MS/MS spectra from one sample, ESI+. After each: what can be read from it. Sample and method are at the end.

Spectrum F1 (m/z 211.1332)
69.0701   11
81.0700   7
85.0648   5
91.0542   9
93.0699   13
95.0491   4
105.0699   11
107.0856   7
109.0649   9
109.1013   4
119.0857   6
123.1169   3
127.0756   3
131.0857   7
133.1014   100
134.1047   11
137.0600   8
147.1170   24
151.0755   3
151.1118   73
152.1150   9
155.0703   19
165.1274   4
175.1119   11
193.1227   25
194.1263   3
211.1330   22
Jasmonic acid, C12H18O3, [M+H]+, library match (level 2). SMILES C1(CC=CCC)C(=O)CCC1CC(=O)O. RT 2.6 min.
Assigned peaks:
  m/z 69.0701 C5H9+
  m/z 81.0700 C6H9+
  m/z 85.0648 C5H9O+
  m/z 91.0542 C7H7+
  m/z 93.0699 C7H9+
  m/z 95.0491 C6H7O+
  m/z 105.0699 C8H9+
  m/z 107.0856 C8H11+
  m/z 109.0649 C7H9O+
  m/z 109.1013 C8H13+
  m/z 119.0857 C9H11+ (loss of C3H8O3)
  m/z 123.1169 C9H15+ (loss of C3H4O3)
  m/z 127.0756 C7H11O2+ (loss of C5H8O)
  m/z 131.0857 C10H11+ (loss of C2H8O3)
  m/z 133.1014 C10H13+ (loss of C2H6O3)
  m/z 137.0600 C8H9O2+ (loss of C4H10O)
  m/z 147.1170 C11H15+ (loss of CH2O2 + H2O)
  m/z 151.0755 C9H11O2+ (loss of C3H8O)
  m/z 151.1118 C10H15O+ (loss of C2H4O2)
  m/z 155.0703 C8H11O3+ (loss of C4H8)
  m/z 165.1274 C11H17O+ (loss of CH2O2)
  m/z 175.1119 C12H15O+ (loss of 2 H2O)
  m/z 193.1227 C12H17O2+ (loss of H2O)
  m/z 211.1330 precursor

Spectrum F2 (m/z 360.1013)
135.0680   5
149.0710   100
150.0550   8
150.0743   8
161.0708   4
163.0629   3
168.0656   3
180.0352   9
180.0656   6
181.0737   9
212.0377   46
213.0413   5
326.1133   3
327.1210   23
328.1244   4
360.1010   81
Omeprazole sulfide 5-carboxylic acid, C17H17N3O4S, [M+H]+, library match (level 2). SMILES COc1ccc2[nH]c(SCc3ncc(C(=O)O)c(OC)c3C)nc2c1. RT 2.7 min.
Assigned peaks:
  m/z 149.0710 C8H9N2O+
  m/z 150.0550 C8H8NO2+
  m/z 161.0708 C9H9N2O+
  m/z 180.0656 C9H10NO3+
  m/z 212.0377 C9H10NO3S+
  m/z 326.1133 C17H16N3O4+ (loss of H2S)
  m/z 327.1210 C17H17N3O4+•
  m/z 360.1010 precursor

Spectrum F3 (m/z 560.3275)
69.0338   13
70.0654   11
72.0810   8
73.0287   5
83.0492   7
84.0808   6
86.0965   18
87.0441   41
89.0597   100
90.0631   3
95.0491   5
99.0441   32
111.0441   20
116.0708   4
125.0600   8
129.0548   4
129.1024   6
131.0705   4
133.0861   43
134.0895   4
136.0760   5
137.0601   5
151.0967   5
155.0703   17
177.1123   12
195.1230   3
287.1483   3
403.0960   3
C24H50NO13+; most likely C24H46O13 as [M+NH4]+. No structure assigned. RT 2.7 min.
Assigned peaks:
  m/z 69.0338 C4H5O+
  m/z 73.0287 C3H5O2+
  m/z 83.0492 C5H7O+
  m/z 87.0441 C4H7O2+
  m/z 89.0597 C4H9O2+
  m/z 95.0491 C6H7O+
  m/z 99.0441 C5H7O2+
  m/z 111.0441 C6H7O2+
  m/z 125.0600 C7H9O2+
  m/z 133.0861 C6H13O3+
  m/z 137.0601 C8H9O2+
  m/z 151.0967 C6H15O4+
  m/z 155.0703 C8H11O3+
  m/z 177.1123 C8H17O4+

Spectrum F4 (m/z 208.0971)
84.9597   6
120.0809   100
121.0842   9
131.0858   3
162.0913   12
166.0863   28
Neutral formula C11H13NO3 ([M+H]+); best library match N-acetylphenylalanine, SMILES C(C)(=O)NC(Cc1ccccc1)C(=O)O. Compound class: Organic acids and derivatives > Carboxylic acids and derivatives. RT 2.7 min.
Assigned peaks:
  m/z 120.0809 C8H10N+ phenylalanine immonium
  m/z 162.0913 C10H12NO+ (loss of CH2O2)
  m/z 166.0863 C9H12NO2+ (loss of C2H2O)

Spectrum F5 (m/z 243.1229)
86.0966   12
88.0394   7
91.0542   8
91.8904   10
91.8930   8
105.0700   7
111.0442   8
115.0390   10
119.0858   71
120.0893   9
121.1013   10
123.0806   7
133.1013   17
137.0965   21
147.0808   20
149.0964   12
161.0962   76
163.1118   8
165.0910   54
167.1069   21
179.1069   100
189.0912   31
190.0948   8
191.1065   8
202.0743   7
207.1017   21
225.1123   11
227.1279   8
Ion C12H19O5+; neutral C12H18O5, RDBE 4; structure open. RT 2.7 min.
Assigned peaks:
  m/z 91.0542 C7H7+
  m/z 105.0700 C8H9+
  m/z 111.0442 C6H7O2+
  m/z 115.0390 C5H7O3+
  m/z 119.0858 C9H11+
  m/z 121.1013 C9H13+
  m/z 123.0806 C8H11O+
  m/z 133.1013 C10H13+
  m/z 137.0965 C9H13O+
  m/z 147.0808 C10H11O+ (loss of C2H8O4)
  m/z 149.0964 C10H13O+ (loss of C2H6O4)
  m/z 161.0962 C11H13O+ (loss of CH6O4)
  m/z 163.1118 C11H15O+ (loss of CH4O4)
  m/z 165.0910 C10H13O2+ (loss of C2H6O3)
  m/z 167.1069 C10H15O2+ (loss of C2H4O3)
  m/z 179.1069 C11H15O2+ (loss of CH2O2 + H2O)
  m/z 189.0912 C12H13O2+ (loss of 3 H2O)
  m/z 207.1017 C12H15O3+ (loss of 2 H2O)
  m/z 225.1123 C12H17O4+ (loss of H2O)

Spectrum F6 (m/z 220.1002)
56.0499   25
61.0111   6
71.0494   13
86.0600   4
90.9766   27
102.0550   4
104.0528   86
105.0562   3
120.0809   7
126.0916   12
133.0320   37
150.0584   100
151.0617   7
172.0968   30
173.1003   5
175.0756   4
Putatively Met-C4:0 (C9H17NO3S, [M+H]+): CCCC(=O)NC(CCSC)C(=O)O. RT 2.7 min.
Assigned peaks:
  m/z 56.0499 C3H6N+
  m/z 61.0111 C2H5S+
  m/z 71.0494 C4H7O+
  m/z 102.0550 C4H8NO2+
  m/z 104.0528 C4H10NS+
  m/z 126.0916 C7H12NO+ (loss of C2H6O2S)
  m/z 133.0320 C5H9O2S+ (loss of C4H9NO)
  m/z 150.0584 C5H12NO2S+ (loss of C4H6O)
  m/z 172.0968 C8H14NO3+ (loss of CH4S)

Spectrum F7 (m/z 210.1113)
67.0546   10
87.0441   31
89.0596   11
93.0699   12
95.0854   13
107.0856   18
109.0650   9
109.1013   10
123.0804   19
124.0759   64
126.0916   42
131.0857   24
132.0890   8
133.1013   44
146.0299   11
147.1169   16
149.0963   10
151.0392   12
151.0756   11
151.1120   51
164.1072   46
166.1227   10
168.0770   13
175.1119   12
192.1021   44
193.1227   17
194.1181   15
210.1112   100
The ion is C11H16NO3+. RT 2.7 min.
Assigned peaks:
  m/z 67.0546 C5H7+
  m/z 87.0441 C4H7O2+
  m/z 93.0699 C7H9+
  m/z 95.0854 C7H11+
  m/z 107.0856 C8H11+
  m/z 109.0650 C7H9O+
  m/z 109.1013 C8H13+
  m/z 123.0804 C8H11O+ (loss of C3H5NO2)
  m/z 124.0759 C7H10NO+ (loss of C4H6O2)
  m/z 126.0916 C7H12NO+ (loss of C4H4O2)
  m/z 131.0857 C10H11+ (loss of CH5NO3)
  m/z 133.1013 C10H13+ (loss of CH3NO3)
  m/z 149.0963 C10H13O+ (loss of CH3NO2)
  m/z 151.0392 C8H7O3+ (loss of C3H9N)
  m/z 151.0756 C9H11O2+ (loss of C2H5NO)
  m/z 151.1120 C10H15O+ (loss of CHNO2)
  m/z 164.1072 C10H14NO+ (loss of CH2O2)
  m/z 166.1227 C10H16NO+ (loss of CO2)
  m/z 192.1021 C11H14NO2+ (loss of H2O)
  m/z 210.1112 precursor

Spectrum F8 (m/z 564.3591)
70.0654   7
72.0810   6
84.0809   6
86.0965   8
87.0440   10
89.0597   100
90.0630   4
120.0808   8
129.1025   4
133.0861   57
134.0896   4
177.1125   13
The ion is C24H54NO13+. Likely class: Organooxygen compounds. RT 2.8 min.
Assigned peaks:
  m/z 87.0440 C4H7O2+
  m/z 89.0597 C4H9O2+
  m/z 133.0861 C6H13O3+
  m/z 177.1125 C8H17O4+

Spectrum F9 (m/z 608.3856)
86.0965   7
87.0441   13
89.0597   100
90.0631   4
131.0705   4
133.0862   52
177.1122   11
The ion is C26H58NO14+. Likely class: Organooxygen compounds. RT 2.8 min.
Assigned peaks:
  m/z 87.0441 C4H7O2+
  m/z 89.0597 C4H9O2+
  m/z 133.0862 C6H13O3+
  m/z 177.1122 C8H17O4+

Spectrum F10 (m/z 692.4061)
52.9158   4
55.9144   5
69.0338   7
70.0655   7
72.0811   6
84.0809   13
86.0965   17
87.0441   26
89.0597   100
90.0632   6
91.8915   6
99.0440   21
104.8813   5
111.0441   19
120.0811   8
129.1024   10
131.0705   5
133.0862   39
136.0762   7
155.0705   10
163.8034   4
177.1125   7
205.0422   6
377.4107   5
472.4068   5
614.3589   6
C30H62NO16+; most likely C30H58O16 as [M+NH4]+. No structure assigned. RT 2.8 min.
Candidates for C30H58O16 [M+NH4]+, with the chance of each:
  OCCOCCOCCOCCOCCOCCOC1COC2C(OCCOCCOCCOCCOCCOCCO)COC12 (in silico) (13%)
  O=C(O)CCCCC(=O)OCCOCCOCCOCCOCCOCCOCCOCCOCCOCCOCCOCCO (5%)
  O=C(CCCCC(=O)OCCOCCOCCOCCOCCOCCO)OCCOCCOCCOCCOCCOCCO (in silico) (3%)
  none of these (79%)
Assigned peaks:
  m/z 69.0338 C4H5O+
  m/z 87.0441 C4H7O2+
  m/z 89.0597 C4H9O2+
  m/z 99.0440 C5H7O2+
  m/z 111.0441 C6H7O2+
  m/z 131.0705 C6H11O3+
  m/z 133.0862 C6H13O3+
  m/z 155.0705 C8H11O3+
  m/z 177.1125 C8H17O4+

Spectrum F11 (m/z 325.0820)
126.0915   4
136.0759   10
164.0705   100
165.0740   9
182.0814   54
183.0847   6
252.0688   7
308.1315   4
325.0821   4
Unknown. RT 2.9 min.

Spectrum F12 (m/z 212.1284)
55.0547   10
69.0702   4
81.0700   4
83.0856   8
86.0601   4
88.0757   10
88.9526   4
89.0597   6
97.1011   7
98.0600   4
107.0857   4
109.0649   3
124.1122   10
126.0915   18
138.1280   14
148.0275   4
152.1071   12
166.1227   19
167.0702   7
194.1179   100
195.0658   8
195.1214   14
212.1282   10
C11H18NO3+; most likely C11H17NO3 as [M+H]+. No structure assigned. RT 2.9 min.
Assigned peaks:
  m/z 55.0547 C4H7+
  m/z 81.0700 C6H9+
  m/z 83.0856 C6H11+
  m/z 86.0601 C4H8NO+
  m/z 88.0757 C4H10NO+
  m/z 97.1011 C7H13+
  m/z 107.0857 C8H11+
  m/z 124.1122 C8H14N+ (loss of C3H4O3)
  m/z 126.0915 C7H12NO+ (loss of C4H6O2)
  m/z 138.1280 C9H16N+ (loss of C2H2O3)
  m/z 152.1071 C9H14NO+ (loss of C2H4O2)
  m/z 166.1227 C10H16NO+ (loss of CH2O2)
  m/z 167.0702 C9H11O3+ (loss of C2H7N)
  m/z 194.1179 C11H16NO2+ (loss of H2O)
  m/z 212.1282 precursor

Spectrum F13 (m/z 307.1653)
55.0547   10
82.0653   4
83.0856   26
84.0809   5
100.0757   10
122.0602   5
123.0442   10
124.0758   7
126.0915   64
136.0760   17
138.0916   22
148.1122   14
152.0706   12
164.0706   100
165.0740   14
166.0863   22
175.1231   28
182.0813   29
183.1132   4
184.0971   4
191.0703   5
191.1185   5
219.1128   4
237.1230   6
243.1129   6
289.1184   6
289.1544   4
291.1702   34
Best ion formula, uncertain: C16H23N2O4+. RT 2.9 min.
Assigned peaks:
  m/z 55.0547 C4H7+
  m/z 82.0653 C5H8N+
  m/z 83.0856 C6H11+
  m/z 84.0809 C5H10N+
  m/z 100.0757 C5H10NO+
  m/z 122.0602 C7H8NO+
  m/z 123.0442 C7H7O2+
  m/z 124.0758 C7H10NO+
  m/z 126.0915 C7H12NO+
  m/z 136.0760 C8H10NO+
  m/z 138.0916 C8H12NO+
  m/z 148.1122 C10H14N+
  m/z 152.0706 C8H10NO2+
  m/z 164.0706 C9H10NO2+
  m/z 166.0863 C9H12NO2+
  m/z 175.1231 C11H15N2+
  m/z 182.0813 C9H12NO3+
  m/z 184.0971 C9H14NO3+
  m/z 191.0703 C11H11O3+
  m/z 191.1185 C11H15N2O+
  m/z 219.1128 C12H15N2O2+ (loss of C4H8O2)
  m/z 237.1230 C12H17N2O3+ (loss of C4H6O)
  m/z 243.1129 C14H15N2O2+ (loss of C2H8O2)
  m/z 289.1544 C16H21N2O3+ (loss of H2O)

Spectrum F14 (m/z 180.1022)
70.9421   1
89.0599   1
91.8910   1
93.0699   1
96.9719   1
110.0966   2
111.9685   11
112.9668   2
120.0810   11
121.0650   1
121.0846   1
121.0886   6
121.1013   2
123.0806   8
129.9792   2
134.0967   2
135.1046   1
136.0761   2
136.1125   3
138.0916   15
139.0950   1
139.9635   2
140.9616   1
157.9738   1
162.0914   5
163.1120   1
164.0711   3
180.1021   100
The ion is C10H14NO2+. RT 3.0 min.
Assigned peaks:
  m/z 93.0699 C7H9+ (loss of C3H5NO2)
  m/z 110.0966 C7H12N+ (loss of C3H2O2)
  m/z 120.0810 C8H10N+ (loss of C2H4O2)
  m/z 121.0650 C8H9O+ (loss of C2H5NO)
  m/z 121.0886 C8H11N+•
  m/z 121.1013 C9H13+ (loss of CHNO2)
  m/z 123.0806 C8H11O+ (loss of C2H3NO)
  m/z 134.0967 C9H12N+ (loss of CH2O2)
  m/z 136.0761 C8H10NO+ (loss of C2H4O)
  m/z 136.1125 C9H14N+ (loss of CO2)
  m/z 138.0916 C8H12NO+ (loss of C2H2O)
  m/z 162.0914 C10H12NO+ (loss of H2O)
  m/z 164.0711 C9H10NO2+ (loss of CH4)
  m/z 180.1021 precursor

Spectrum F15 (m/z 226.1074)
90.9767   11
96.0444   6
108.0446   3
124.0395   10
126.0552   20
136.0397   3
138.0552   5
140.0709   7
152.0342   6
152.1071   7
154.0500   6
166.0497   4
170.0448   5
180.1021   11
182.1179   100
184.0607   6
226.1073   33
C11H16NO4+; most likely C11H15NO4 as [M+H]+. No structure assigned. RT 3.0 min.
Assigned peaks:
  m/z 96.0444 C5H6NO+
  m/z 124.0395 C6H6NO2+
  m/z 126.0552 C6H8NO2+
  m/z 138.0552 C7H8NO2+ (loss of C4H8O2)
  m/z 140.0709 C7H10NO2+ (loss of C4H6O2)
  m/z 152.0342 C7H6NO3+ (loss of C4H10O)
  m/z 152.1071 C9H14NO+ (loss of C2H2O3)
  m/z 154.0500 C7H8NO3+ (loss of C4H8O)
  m/z 170.0448 C7H8NO4+ (loss of C4H8)
  m/z 180.1021 C10H14NO2+ (loss of CH2O2)
  m/z 182.1179 C10H16NO2+ (loss of CO2)
  m/z 184.0607 C8H10NO4+ (loss of C3H6)
  m/z 226.1073 precursor

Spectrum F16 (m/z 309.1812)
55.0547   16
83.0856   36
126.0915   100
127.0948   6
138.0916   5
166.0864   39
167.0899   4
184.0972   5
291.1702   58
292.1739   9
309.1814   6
Level 4: C16H24N2O4 | [M+H]+. RT 3.0 min.
Assigned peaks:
  m/z 55.0547 C4H7+
  m/z 83.0856 C6H11+
  m/z 126.0915 C7H12NO+
  m/z 138.0916 C8H12NO+
  m/z 166.0864 C9H12NO2+
  m/z 184.0972 C9H14NO3+
  m/z 291.1702 C16H23N2O3+ (loss of H2O)
  m/z 309.1814 precursor

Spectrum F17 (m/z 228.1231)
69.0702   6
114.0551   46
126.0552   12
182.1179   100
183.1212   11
C11H18NO4+; most likely C11H17NO4 as [M+H]+. No structure assigned. RT 3.1 min.
Candidates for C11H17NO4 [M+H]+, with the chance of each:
  2-(2,6-dioxopiperidin-1-yl)-4-methylpentanoic acid, CC(C)CC(C(=O)O)N1C(=O)CCCC1=O (15%)
  2-(2,6-dioxopiperidin-1-yl)-3-methylpentanoic acid, CCC(C)C(C(=O)O)N1C(=O)CCCC1=O (14%)
  2-(2,6-dioxopiperidin-1-yl)hexanoic acid, CCCCC(C(=O)O)N1C(=O)CCCC1=O (8%)
  none of these (63%)
Assigned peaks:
  m/z 69.0702 C5H9+
  m/z 114.0551 C5H8NO2+
  m/z 126.0552 C6H8NO2+
  m/z 182.1179 C10H16NO2+ (loss of CH2O2)

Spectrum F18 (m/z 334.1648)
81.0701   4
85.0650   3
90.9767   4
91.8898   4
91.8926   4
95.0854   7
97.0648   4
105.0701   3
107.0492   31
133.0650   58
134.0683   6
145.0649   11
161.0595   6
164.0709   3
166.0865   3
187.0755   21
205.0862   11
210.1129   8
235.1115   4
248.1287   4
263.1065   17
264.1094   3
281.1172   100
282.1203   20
C18H24NO5+; most likely C18H20O5 as [M+NH4]+. No structure assigned. RT 3.1 min.
Assigned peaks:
  m/z 95.0854 C7H11+
  m/z 107.0492 C7H7O+
  m/z 133.0650 C9H9O+
  m/z 145.0649 C10H9O+
  m/z 161.0595 C10H9O2+
  m/z 187.0755 C12H11O2+
  m/z 205.0862 C12H13O3+
  m/z 210.1129 C11H16NO3+
  m/z 263.1065 C18H15O2+ (loss of H9NO3)
  m/z 281.1172 C18H17O3+ (loss of 2 H2O + NH3)

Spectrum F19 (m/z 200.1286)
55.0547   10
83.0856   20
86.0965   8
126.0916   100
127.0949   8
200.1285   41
C10H18NO3+; most likely C10H17NO3 as [M+H]+. No structure assigned. RT 3.1 min.
Assigned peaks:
  m/z 55.0547 C4H7+
  m/z 83.0856 C6H11+
  m/z 86.0965 C5H12N+
  m/z 126.0916 C7H12NO+ (loss of C3H6O2)
  m/z 200.1285 precursor

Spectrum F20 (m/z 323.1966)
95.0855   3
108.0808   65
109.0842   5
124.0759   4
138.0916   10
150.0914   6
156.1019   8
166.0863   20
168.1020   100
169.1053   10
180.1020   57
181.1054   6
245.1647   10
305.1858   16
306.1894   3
Best ion formula, uncertain: C17H27N2O4+. RT 3.1 min.
Assigned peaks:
  m/z 108.0808 C7H10N+
  m/z 138.0916 C8H12NO+
  m/z 150.0914 C9H12NO+
  m/z 156.1019 C8H14NO2+
  m/z 166.0863 C9H12NO2+
  m/z 168.1020 C9H14NO2+
  m/z 180.1020 C10H14NO2+
  m/z 245.1647 C15H21N2O+ (loss of C2H6O3)
  m/z 305.1858 C17H25N2O3+ (loss of H2O)

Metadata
Species: Homo sapiens
Acquired on: Q Exactive
Preparation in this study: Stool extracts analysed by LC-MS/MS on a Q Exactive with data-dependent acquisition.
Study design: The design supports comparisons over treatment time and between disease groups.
Sample: material: feces; clinical group: Crohn's disease; time: week 2
Dataset: Untargeted Metabolomics Samples UCSD
Tags: untargeted metabolomics, LCMS
